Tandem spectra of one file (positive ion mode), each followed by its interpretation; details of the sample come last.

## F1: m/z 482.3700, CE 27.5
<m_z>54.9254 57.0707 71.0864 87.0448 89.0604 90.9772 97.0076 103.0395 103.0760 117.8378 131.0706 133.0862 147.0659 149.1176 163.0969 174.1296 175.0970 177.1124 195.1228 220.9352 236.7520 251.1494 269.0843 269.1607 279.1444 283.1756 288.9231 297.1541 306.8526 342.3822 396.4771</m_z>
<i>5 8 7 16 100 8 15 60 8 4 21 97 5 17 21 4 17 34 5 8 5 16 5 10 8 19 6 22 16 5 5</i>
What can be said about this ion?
C24H52NO8+; most likely C24H48O8 as [M+NH4]+. No structure assigned. Observed at 129 s.
Ranked candidates for C24H48O8 [M+NH4]+: 0.16 3,6,9,12,15,18-Hexaoxatriacontanoic acid, CCCCCCCCCCCCOCCOCCOCCOCCOCCOCC(=O)O | 0.08 CCCCCCCCCCCCOC(=O)COCCOCCOCCOCCOCCO (in silico) | 0.76 something else
Assigned peaks: 283.1756 C12H27O7+ | 269.1607 C11H25O7+ | 251.1494 C11H23O6+ | 195.1228 C8H19O5+ | 177.1124 C8H17O4+ | 175.0970 C8H15O4+ | 163.0969 C7H15O4+ | 149.1176 C7H17O3+ | 147.0659 C6H11O4+ | 133.0862 C6H13O3+ | 131.0706 C6H11O3+ | 103.0760 C5H11O2+ | 103.0395 C4H7O3+ | 89.0604 C4H9O2+ | 87.0448 C4H7O2+ | 71.0864 C5H11+ | 57.0707 C4H9+

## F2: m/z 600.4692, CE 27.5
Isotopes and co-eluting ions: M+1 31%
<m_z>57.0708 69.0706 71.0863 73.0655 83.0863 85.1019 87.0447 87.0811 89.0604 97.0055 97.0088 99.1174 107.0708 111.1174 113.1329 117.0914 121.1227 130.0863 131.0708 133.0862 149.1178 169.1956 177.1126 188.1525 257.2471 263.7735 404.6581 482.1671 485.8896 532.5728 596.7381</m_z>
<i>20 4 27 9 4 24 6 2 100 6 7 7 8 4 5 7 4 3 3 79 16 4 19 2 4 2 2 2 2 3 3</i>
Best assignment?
[M+NH4]+, C30H62O10, CCCCCCCCCCCCOCCOCCOCCOCCOCCOCCOCCOCCOCCO, Polidocanol [level 2] Branching and double-bond position are not determined by this spectrum. Observed at 170 s.
Assigned peaks: 177.1126 C8H17O4+ | 169.1956 C12H25+ | 133.0862 C6H13O3+ | 131.0708 C6H11O3+ | 117.0914 C6H13O2+ | 113.1329 C8H17+ | 111.1174 C8H15+ | 107.0708 C4H11O3+ | 99.1174 C7H15+ | 89.0604 C4H9O2+ | 87.0447 C4H7O2+ | 85.1019 C6H13+ | 83.0863 C6H11+ | 73.0655 C4H9O+ | 71.0863 C5H11+ | 69.0706 C5H9+ | 57.0708 C4H9+

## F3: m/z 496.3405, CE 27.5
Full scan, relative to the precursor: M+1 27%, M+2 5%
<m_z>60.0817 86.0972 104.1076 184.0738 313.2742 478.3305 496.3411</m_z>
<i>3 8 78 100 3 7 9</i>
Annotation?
LPC 16:0, C24H50NO7P, [M+H]+; lysophosphatidylcholine by its class-specific fragments. Observed at 199 s.
Assigned peaks: 496.3411 C24H51NO7P+ precursor | 478.3305 C24H49NO6P+ (loss of H2O) | 184.0738 C5H15NO4P+ | 104.1076 C5H14NO+ | 86.0972 C5H12N+

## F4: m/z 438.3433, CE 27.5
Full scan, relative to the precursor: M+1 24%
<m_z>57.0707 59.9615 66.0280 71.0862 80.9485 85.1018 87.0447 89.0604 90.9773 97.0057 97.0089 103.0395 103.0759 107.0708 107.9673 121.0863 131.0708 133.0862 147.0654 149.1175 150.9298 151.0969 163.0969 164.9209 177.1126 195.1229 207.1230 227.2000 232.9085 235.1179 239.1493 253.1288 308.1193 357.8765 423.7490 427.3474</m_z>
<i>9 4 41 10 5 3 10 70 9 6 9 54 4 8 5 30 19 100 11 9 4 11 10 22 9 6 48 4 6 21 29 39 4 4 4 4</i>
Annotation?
C22H48NO7+; most likely C22H44O7 as [M+NH4]+. No structure assigned. Observed at 133 s.
Ranked candidates for C22H44O7 [M+NH4]+: 0.15 3,6,9,12,15-Pentaoxaheptacosanoicacid, CCCCCCCCCCCCOCCOCCOCCOCCOCC(=O)O | 0.04 CCCCCCCCCCCCOC(=O)COCCOCCOCCOCCO (in silico) | 0.81 something else
Assigned peaks: 253.1288 C10H21O7+ | 239.1493 C10H23O6+ | 235.1179 C10H19O6+ | 207.1230 C9H19O5+ | 195.1229 C8H19O5+ | 177.1126 C8H17O4+ | 163.0969 C7H15O4+ | 151.0969 C6H15O4+ | 149.1175 C7H17O3+ | 147.0654 C6H11O4+ | 133.0862 C6H13O3+ | 131.0708 C6H11O3+ | 121.0863 C5H13O3+ | 107.0708 C4H11O3+ | 103.0395 C4H7O3+ | 89.0604 C4H9O2+ | 87.0447 C4H7O2+ | 71.0862 C5H11+ | 57.0707 C4H9+

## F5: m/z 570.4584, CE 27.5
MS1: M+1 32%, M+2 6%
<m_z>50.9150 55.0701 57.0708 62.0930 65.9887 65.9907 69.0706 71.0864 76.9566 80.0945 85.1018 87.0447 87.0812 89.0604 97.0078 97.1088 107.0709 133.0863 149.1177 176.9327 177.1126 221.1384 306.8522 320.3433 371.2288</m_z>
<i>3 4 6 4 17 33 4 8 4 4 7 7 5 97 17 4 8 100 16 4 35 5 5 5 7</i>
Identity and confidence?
C29H64NO9+; most likely C29H60O9 as [M+NH4]+. No structure assigned. Observed at 194 s.
Ranked candidates for C29H60O9 [M+NH4]+: 0.18 CCCCCCCCCCCCCOCCOCCOCCOCCOCCOCCOCCOCCO | 0.10 CCCCCCCCCCCC(C)OCCOCCOCCOCCOCCOCCOCCOCCO | 0.05 CCCCCCCCCCOCCOCCOCCOCCOCCOCCOCCOCCOC(C)C | 0.03 CC(C)CCCCCCCCCCOCCOCCOCCOCCOCCOCCOCCOCCO | 0.64 something else
Assigned peaks: 371.2288 C16H35O9+ | 221.1384 C10H21O5+ | 177.1126 C8H17O4+ | 149.1177 C7H17O3+ | 133.0863 C6H13O3+ | 107.0709 C4H11O3+ | 89.0604 C4H9O2+ | 87.0812 C5H11O+ | 87.0447 C4H7O2+ | 85.1018 C6H13+ | 71.0864 C5H11+ | 57.0708 C4H9+

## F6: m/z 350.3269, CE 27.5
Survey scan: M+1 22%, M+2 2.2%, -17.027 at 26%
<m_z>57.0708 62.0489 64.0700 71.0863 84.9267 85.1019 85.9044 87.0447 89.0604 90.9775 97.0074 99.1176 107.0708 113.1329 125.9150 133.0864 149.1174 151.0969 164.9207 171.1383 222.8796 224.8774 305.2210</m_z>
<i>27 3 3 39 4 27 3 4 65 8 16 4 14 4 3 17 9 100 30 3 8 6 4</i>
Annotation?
C19H44NO4+; most likely C19H40O4 as [M+NH4]+. No structure assigned. Observed at 189 s.
Ranked candidates for C19H40O4 [M+NH4]+: 0.49 2-[2-(2-tridecoxyethoxy)ethoxy]ethanol, CCCCCCCCCCCCCOCCOCCOCCO | 0.05 2-[2-(2-tridecan-2-yloxyethoxy)ethoxy]ethanol, CCCCCCCCCCCC(C)OCCOCCOCCO | 0.46 something else
Assigned peaks: 151.0969 C6H15O4+ | 149.1174 C7H17O3+ | 107.0708 C4H11O3+ | 99.1176 C7H15+ | 85.1019 C6H13+ | 71.0863 C5H11+ | 57.0708 C4H9+

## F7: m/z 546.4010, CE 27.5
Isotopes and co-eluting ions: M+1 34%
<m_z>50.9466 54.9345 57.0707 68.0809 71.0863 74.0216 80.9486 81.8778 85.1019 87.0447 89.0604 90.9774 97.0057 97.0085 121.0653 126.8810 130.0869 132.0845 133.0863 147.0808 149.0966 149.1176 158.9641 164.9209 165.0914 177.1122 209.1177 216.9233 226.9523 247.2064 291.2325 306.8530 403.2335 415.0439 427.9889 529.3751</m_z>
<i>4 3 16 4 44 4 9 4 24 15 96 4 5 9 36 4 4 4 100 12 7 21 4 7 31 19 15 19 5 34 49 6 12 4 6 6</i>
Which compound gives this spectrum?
C29H56NO8+; most likely C29H52O8 as [M+NH4]+. No structure assigned. Observed at 149 s.
Ranked candidates for C29H52O8 [M+NH4]+: 0.49 CCCCCCCCCc1ccc(OCCOCCOCCOCCOCCOCCOCCO)cc1 | 0.06 CCCCCCC(C)(C)c1ccc(OCCOCCOCCOCCOCCOCCOCCO)cc1 | 0.05 CCC(C)CCC(CC)c1ccc(OCCOCCOCCOCCOCCOCCOCCO)cc1 | 0.03 CC(C)CCCCCCc1ccc(OCCOCCOCCOCCOCCOCCOCCO)cc1 | 0.37 something else
Assigned peaks: 529.3751 C29H53O8+ (loss of NH3) | 403.2335 C20H35O8+ | 291.2325 C19H31O2+ | 247.2064 C17H27O+ | 209.1177 C12H17O3+ | 165.0914 C10H13O2+ | 149.1176 C7H17O3+ | 149.0966 C10H13O+ | 147.0808 C10H11O+ | 121.0653 C8H9O+ | 87.0447 C4H7O2+ | 85.1019 C6H13+ | 71.0863 C5H11+ | 57.0707 C4H9+

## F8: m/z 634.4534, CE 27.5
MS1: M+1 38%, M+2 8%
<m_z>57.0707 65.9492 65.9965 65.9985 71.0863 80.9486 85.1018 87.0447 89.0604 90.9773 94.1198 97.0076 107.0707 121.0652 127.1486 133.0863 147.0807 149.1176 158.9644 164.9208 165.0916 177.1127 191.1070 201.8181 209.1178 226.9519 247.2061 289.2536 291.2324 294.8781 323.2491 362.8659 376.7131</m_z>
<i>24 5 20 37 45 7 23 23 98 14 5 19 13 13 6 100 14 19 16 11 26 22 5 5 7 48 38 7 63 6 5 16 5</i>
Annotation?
Tentative: Nonoxynol-9 (C33H60O10, [M+NH4]+), CCCCCCCCCc1ccc(OCCOCCOCCOCCOCCOCCOCCOCCOCCO)cc1, or a close isomer. Observed at 133 s.
Assigned peaks: 291.2324 C19H31O2+ | 247.2061 C17H27O+ | 209.1178 C12H17O3+ | 191.1070 C12H15O2+ | 177.1127 C8H17O4+ | 165.0916 C10H13O2+ | 147.0807 C10H11O+ | 133.0863 C6H13O3+ | 121.0652 C8H9O+ | 107.0707 C4H11O3+ | 89.0604 C4H9O2+ | 87.0447 C4H7O2+ | 85.1018 C6H13+ | 71.0863 C5H11+ | 57.0707 C4H9+

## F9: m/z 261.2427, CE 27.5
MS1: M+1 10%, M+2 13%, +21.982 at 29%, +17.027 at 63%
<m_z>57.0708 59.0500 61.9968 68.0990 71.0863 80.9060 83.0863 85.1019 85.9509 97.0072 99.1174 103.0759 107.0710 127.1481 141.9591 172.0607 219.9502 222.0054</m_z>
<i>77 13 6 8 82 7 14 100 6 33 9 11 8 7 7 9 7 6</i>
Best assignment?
C15H33O3+; most likely C15H32O3 as [M+H]+. No structure assigned. Class: Organooxygen compounds. Observed at 140 s.
Ranked candidates for C15H32O3 [M+H]+: 0.08 2-(2-undecoxyethoxy)ethanol, CCCCCCCCCCCOCCOCCO | 0.06 1-[2-(2-methoxyethoxy)ethoxy]decane, CCCCCCCCCCOCCOCCOC | 0.04 2-(1-decoxypropan-2-yloxy)ethanol, CCCCCCCCCCOCC(C)OCCO | 0.03 CCCCCCCCCCOCCOCC(C)O (in silico) | 0.79 something else
Assigned peaks: 127.1481 C9H19+ | 107.0710 C4H11O3+ | 103.0759 C5H11O2+ | 99.1174 C7H15+ | 85.1019 C6H13+ | 83.0863 C6H11+ | 71.0863 C5H11+ | 59.0500 C3H7O+ | 57.0708 C4H9+

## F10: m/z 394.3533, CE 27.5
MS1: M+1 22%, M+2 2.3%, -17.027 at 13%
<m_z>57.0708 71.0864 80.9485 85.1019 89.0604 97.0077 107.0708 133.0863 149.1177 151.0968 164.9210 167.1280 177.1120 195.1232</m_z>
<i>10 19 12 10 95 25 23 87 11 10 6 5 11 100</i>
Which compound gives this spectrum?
C21H48NO5+; most likely C21H44O5 as [M+NH4]+. No structure assigned. Observed at 194 s.
Ranked candidates for C21H44O5 [M+NH4]+: 0.13 2-[2-[2-(2-tridecoxyethoxy)ethoxy]ethoxy]ethanol, CCCCCCCCCCCCCOCCOCCOCCOCCO | 0.06 2-[2-[2-(2-tridecan-7-yloxyethoxy)ethoxy]ethoxy]ethanol, CCCCCCC(CCCCCC)OCCOCCOCCOCCO | 0.04 CCCCCCCCCCCC(C)OCCOCCOCCOCCO (in silico) | 0.77 something else
Assigned peaks: 195.1232 C8H19O5+ | 151.0968 C6H15O4+ | 149.1177 C7H17O3+ | 107.0708 C4H11O3+ | 85.1019 C6H13+ | 71.0864 C5H11+ | 57.0708 C4H9+

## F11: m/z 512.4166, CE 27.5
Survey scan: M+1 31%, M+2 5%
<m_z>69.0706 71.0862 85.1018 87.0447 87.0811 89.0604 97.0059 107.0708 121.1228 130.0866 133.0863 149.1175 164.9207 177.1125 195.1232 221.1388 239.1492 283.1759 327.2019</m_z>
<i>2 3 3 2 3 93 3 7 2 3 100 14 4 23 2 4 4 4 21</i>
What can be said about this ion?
C26H58NO8+; most likely C26H54O8 as [M+NH4]+. No structure assigned. Observed at 136 s.
Ranked candidates for C26H54O8 [M+NH4]+: 0.32 Dodecylheptaglycol, CCCCCCCCCCCCOCCOCCOCCOCCOCCOCCOCCO | 0.04 CCCCCCCCCCC(C)OCCOCCOCCOCCOCCOCCOCCO (in silico) | 0.64 something else
Assigned peaks: 327.2019 C14H31O8+ | 283.1759 C12H27O7+ | 239.1492 C10H23O6+ | 177.1125 C8H17O4+ | 149.1175 C7H17O3+ | 133.0863 C6H13O3+ | 107.0708 C4H11O3+ | 89.0604 C4H9O2+

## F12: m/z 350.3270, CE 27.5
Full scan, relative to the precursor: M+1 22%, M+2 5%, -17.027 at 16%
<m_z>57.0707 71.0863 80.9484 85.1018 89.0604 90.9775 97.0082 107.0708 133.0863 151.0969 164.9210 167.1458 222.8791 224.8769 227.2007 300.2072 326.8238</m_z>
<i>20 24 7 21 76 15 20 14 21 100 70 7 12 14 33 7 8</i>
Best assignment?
C19H44NO4+; most likely C19H40O4 as [M+NH4]+. No structure assigned. Observed at 158 s.
Ranked candidates for C19H40O4 [M+NH4]+: 0.49 2-[2-(2-tridecoxyethoxy)ethoxy]ethanol, CCCCCCCCCCCCCOCCOCCOCCO | 0.05 2-[2-(2-tridecan-2-yloxyethoxy)ethoxy]ethanol, CCCCCCCCCCCC(C)OCCOCCOCCO | 0.46 something else
Assigned peaks: 151.0969 C6H15O4+ | 107.0708 C4H11O3+ | 85.1018 C6H13+ | 71.0863 C5H11+ | 57.0707 C4H9+

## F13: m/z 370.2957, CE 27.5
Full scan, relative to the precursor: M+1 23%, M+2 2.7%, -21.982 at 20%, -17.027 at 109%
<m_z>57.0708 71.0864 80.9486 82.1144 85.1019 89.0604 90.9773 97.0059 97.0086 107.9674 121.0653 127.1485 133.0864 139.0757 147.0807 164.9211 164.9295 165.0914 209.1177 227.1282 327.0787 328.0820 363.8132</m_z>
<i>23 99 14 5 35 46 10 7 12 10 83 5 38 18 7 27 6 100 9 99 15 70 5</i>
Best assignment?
C21H40NO4+; most likely C21H36O4 as [M+NH4]+. No structure assigned. Observed at 157 s.
Ranked candidates for C21H36O4 [M+NH4]+: 0.30 CCCCCCC(C)(C)c1ccc(OCCOCCOCCO)cc1 | 0.70 something else
Assigned peaks: 227.1282 C12H19O4+ | 165.0914 C10H13O2+ | 147.0807 C10H11O+ | 139.0757 C8H11O2+ | 127.1485 C9H19+ | 121.0653 C8H9O+ | 85.1019 C6H13+ | 71.0864 C5H11+ | 57.0708 C4H9+

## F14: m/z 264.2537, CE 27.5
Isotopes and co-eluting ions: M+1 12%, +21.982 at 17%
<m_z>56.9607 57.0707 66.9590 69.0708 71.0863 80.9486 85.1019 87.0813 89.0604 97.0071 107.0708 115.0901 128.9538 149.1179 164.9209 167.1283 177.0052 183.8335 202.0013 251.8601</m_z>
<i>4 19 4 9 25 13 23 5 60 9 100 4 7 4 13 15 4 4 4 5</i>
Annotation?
C14H34NO3+; most likely C14H30O3 as [M+NH4]+. No structure assigned. Observed at 139 s.
Ranked candidates for C14H30O3 [M+NH4]+: 0.49 2-(2-decoxyethoxy)ethanol, CCCCCCCCCCOCCOCCO | 0.09 2-[2-(8-methylnonoxy)ethoxy]ethanol, CC(C)CCCCCCCOCCOCCO | 0.05 2-[2-(7-methylnonoxy)ethoxy]ethanol, CCC(C)CCCCCCOCCOCCO | 0.04 2-[2-(3-methylnonoxy)ethoxy]ethanol, CCCCCCC(C)CCOCCOCCO | 0.33 something else
Assigned peaks: 149.1179 C7H17O3+ | 107.0708 C4H11O3+ | 87.0813 C5H11O+ | 85.1019 C6H13+ | 71.0863 C5H11+ | 69.0708 C5H9+ | 57.0707 C4H9+

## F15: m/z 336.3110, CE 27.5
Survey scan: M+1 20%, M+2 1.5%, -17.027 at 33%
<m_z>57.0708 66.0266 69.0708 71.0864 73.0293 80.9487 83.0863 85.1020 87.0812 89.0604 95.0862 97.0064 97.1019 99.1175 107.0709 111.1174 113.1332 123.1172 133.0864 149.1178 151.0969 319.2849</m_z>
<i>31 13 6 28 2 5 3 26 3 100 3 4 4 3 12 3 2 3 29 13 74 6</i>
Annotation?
Triethylene Glycol Monododecyl Ether, CCCCCCCCCCCCOCCOCCOCCO or a close isomer (C18H38O4, [M+NH4]+). Observed at 202 s.
Ranked candidates for C18H38O4 [M+NH4]+: 0.34 Triethylene Glycol Monododecyl Ether, CCCCCCCCCCCCOCCOCCOCCO | 0.06 2-[2-[2-(10-methylundecoxy)ethoxy]ethoxy]ethanol, CC(C)CCCCCCCCCOCCOCCOCCO | 0.05 2-[2-[2-(3-methylundecoxy)ethoxy]ethoxy]ethanol, CCCCCCCCC(C)CCOCCOCCOCCO | 0.04 2-[2-[2-(9-methylundecoxy)ethoxy]ethoxy]ethanol, CCC(C)CCCCCCCCOCCOCCOCCO | 0.03 2-[2-[2-(5-methylundecoxy)ethoxy]ethoxy]ethanol, CCCCCCC(C)CCCCOCCOCCOCCO | 0.48 something else
Assigned peaks: 319.2849 C18H39O4+ (loss of NH3) | 151.0969 C6H15O4+ | 149.1178 C7H17O3+ | 107.0709 C4H11O3+ | 85.1020 C6H13+ | 71.0864 C5H11+ | 69.0708 C5H9+ | 57.0708 C4H9+

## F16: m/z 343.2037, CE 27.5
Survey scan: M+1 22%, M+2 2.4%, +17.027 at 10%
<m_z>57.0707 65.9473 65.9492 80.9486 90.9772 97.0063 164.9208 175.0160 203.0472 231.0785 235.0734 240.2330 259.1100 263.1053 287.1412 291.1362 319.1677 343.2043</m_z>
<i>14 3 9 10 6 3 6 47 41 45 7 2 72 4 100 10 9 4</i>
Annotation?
C18H32O4P+; most likely C18H31O4P as [M+H]+. No structure assigned. Observed at 162 s.
Ranked candidates for C18H31O4P [M+H]+: 0.33 (2,4-ditert-butylphenyl) diethyl phosphate, CCOP(=O)(OCC)Oc1ccc(C(C)(C)C)cc1C(C)(C)C | 0.13 2,6-ditert-butyl-4-diethoxyphosphorylphenol, CCOP(=O)(OCC)c1cc(C(C)(C)C)c(O)c(C(C)(C)C)c1 | 0.54 something else
Assigned peaks: 343.2043 C18H32O4P+ precursor | 287.1412 C14H24O4P+ (loss of C4H8) | 259.1100 C12H20O4P+ (loss of C6H12) | 231.0785 C10H16O4P+ | 203.0472 C8H12O4P+ | 175.0160 C6H8O4P+ | 57.0707 C4H9+

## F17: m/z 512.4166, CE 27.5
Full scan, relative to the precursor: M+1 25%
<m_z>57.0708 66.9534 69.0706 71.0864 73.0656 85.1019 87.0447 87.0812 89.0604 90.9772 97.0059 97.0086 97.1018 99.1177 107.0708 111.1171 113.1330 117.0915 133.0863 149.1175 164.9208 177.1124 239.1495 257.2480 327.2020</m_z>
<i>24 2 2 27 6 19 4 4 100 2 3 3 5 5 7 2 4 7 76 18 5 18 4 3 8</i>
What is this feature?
C26H58NO8+; most likely C26H54O8 as [M+NH4]+. No structure assigned. Class: Organooxygen compounds. Observed at 183 s.
Ranked candidates for C26H54O8 [M+NH4]+: 0.32 Dodecylheptaglycol, CCCCCCCCCCCCOCCOCCOCCOCCOCCOCCOCCO | 0.04 CCCCCCCCCCC(C)OCCOCCOCCOCCOCCOCCOCCO (in silico) | 0.64 something else
Assigned peaks: 327.2020 C14H31O8+ | 239.1495 C10H23O6+ | 177.1124 C8H17O4+ | 149.1175 C7H17O3+ | 133.0863 C6H13O3+ | 117.0915 C6H13O2+ | 113.1330 C8H17+ | 107.0708 C4H11O3+ | 99.1177 C7H15+ | 97.1018 C7H13+ | 89.0604 C4H9O2+ | 87.0447 C4H7O2+ | 85.1019 C6H13+ | 73.0656 C4H9O+ | 71.0864 C5H11+ | 57.0708 C4H9+

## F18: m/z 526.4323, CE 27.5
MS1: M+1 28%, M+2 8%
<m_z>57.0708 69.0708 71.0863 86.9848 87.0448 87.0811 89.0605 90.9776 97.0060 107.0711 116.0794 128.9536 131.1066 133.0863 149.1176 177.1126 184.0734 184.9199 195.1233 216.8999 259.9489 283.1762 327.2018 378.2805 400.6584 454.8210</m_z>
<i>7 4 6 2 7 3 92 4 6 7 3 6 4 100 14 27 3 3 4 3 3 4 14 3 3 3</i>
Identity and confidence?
C27H60NO8+; most likely C27H56O8 as [M+NH4]+. No structure assigned. Observed at 202 s.
Ranked candidates for C27H56O8 [M+NH4]+: 0.27 CCCCCCCCCCCCCOCCOCCOCCOCCOCCOCCOCCO | 0.07 CC(C)CCCCCCCCCCOCCOCCOCCOCCOCCOCCOCCO | 0.04 CCCCCCCCCCCC(C)OCCOCCOCCOCCOCCOCCOCCO (in silico) | 0.62 something else
Assigned peaks: 327.2018 C14H31O8+ | 149.1176 C7H17O3+ | 107.0711 C4H11O3+ | 87.0448 C4H7O2+ | 71.0863 C5H11+ | 69.0708 C5H9+ | 57.0708 C4H9+

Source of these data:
Sample origin: Homo sapiens
Mass spectrometer: Thermo Q Exactive Orbitrap
This injection: strain: TERT-hWA; treatment: adipogenic differentiation cocktail; time: day 19; method: ACN phase; reversed phase C18; positive mode; extract: ACN phase; material: Adipocyte spheroids
Title: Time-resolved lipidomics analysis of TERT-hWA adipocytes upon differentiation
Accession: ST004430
